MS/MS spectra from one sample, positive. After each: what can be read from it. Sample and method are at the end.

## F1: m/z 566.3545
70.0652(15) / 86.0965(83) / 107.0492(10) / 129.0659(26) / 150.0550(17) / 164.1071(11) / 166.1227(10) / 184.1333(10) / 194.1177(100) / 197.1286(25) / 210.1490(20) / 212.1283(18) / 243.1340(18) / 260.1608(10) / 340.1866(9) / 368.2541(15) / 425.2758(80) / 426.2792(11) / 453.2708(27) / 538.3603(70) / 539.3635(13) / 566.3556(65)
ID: Fragments: 425.2758 C21H37N4O5+, 194.1177 C11H16NO2+, 86.0965 C5H12N+. C28H48N5O7+; most likely C28H47N5O7 as [M+H]+. No structure assigned. Confidence 1.00. Observed at 5.3 min.

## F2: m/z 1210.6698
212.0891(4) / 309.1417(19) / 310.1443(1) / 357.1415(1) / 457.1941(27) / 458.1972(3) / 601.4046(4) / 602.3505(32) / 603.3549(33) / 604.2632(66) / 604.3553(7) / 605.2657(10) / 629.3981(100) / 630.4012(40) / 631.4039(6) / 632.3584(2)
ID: No confident match or formula. Observed at 5.2 min.

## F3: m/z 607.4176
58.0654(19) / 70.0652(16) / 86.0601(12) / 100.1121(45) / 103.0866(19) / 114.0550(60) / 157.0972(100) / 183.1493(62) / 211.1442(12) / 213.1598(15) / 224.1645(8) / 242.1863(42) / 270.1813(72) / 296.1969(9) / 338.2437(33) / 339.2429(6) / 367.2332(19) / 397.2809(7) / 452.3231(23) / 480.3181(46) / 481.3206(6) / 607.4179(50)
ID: C31H55N6O6+; most likely C31H54N6O6 as [M+H]+. No structure assigned. Confidence 0.99. Observed at 5.2 min.

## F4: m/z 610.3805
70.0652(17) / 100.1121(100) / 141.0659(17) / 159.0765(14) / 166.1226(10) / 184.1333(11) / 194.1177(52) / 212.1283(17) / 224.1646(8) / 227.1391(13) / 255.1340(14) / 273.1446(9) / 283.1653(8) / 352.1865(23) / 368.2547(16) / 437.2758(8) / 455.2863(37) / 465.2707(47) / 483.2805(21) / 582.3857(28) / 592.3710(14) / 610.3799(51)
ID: Fragments: 194.1177 C11H16NO2+, 100.1121 C6H14N+. C30H52N5O8+; most likely C30H51N5O8 as [M+H]+. No structure assigned. Confidence 0.95. Observed at 5.3 min.

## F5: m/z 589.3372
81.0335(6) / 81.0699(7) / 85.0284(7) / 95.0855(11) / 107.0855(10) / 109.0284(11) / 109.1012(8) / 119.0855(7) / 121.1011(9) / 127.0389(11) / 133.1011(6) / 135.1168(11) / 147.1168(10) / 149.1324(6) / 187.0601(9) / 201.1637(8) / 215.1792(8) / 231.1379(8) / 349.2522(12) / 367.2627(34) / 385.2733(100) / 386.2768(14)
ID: Assigned ions: 385.2733 C25H37O3+, 367.2627 C25H35O2+, 349.2522 C25H33O+, 135.1168 C10H15+. C33H49O9+; most likely C33H48O9 as [M+H]+. No structure assigned. Confidence 0.91. Observed at 5.3 min.

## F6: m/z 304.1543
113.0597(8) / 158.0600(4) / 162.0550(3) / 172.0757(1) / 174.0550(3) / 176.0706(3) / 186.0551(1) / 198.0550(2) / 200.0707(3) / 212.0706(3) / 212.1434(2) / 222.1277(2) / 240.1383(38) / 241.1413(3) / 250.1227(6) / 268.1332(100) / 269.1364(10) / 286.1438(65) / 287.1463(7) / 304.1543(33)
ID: Main product ions: 286.1438 C17H20NO3+, 268.1332 C17H18NO2+, 240.1383 C16H18NO+, 113.0597 C6H9O2+. The ion is C17H22NO4+. Confidence 1.00. Observed at 5.2 min.

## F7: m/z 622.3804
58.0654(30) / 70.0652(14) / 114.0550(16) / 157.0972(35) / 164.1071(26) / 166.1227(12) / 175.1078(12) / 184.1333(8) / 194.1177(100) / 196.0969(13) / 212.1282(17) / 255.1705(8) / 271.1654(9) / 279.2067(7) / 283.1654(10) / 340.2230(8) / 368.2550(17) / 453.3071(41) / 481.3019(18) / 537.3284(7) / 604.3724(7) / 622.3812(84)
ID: Main product ions: 453.3071 C23H41N4O5+, 194.1177 C11H16NO2+. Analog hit: Destruxin B | CCC(C)C1NC(=O)C2CCCN2C(=O)C(CC(C)C)OC(=O)CCNC(=O)C(C)N(C)C(=O)C(C(C)C)N(C)C1=O | [M+H]+ | delta +27.9949 | +CO. That gives C31H51N5O8 ([M+H]+). Treat the relationship as a lead only. Observed at 5.3 min.

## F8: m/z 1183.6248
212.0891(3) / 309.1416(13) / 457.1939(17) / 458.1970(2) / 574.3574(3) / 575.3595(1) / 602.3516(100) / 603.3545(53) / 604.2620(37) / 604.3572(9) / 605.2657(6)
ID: Unknown. Observed at 5.2 min.

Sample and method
Source: Alternaria
Mass spectrometer: Q Exactive
Sample metadata: material: fungal culture extract; extract: ethyl acetate; time: 3 weeks; method: C18 reverse phase, positive ESI, Q Exactive
Dataset: Chemical and Genetic Fungal Diversity
Keywords: LCMS, ALTERNARIA
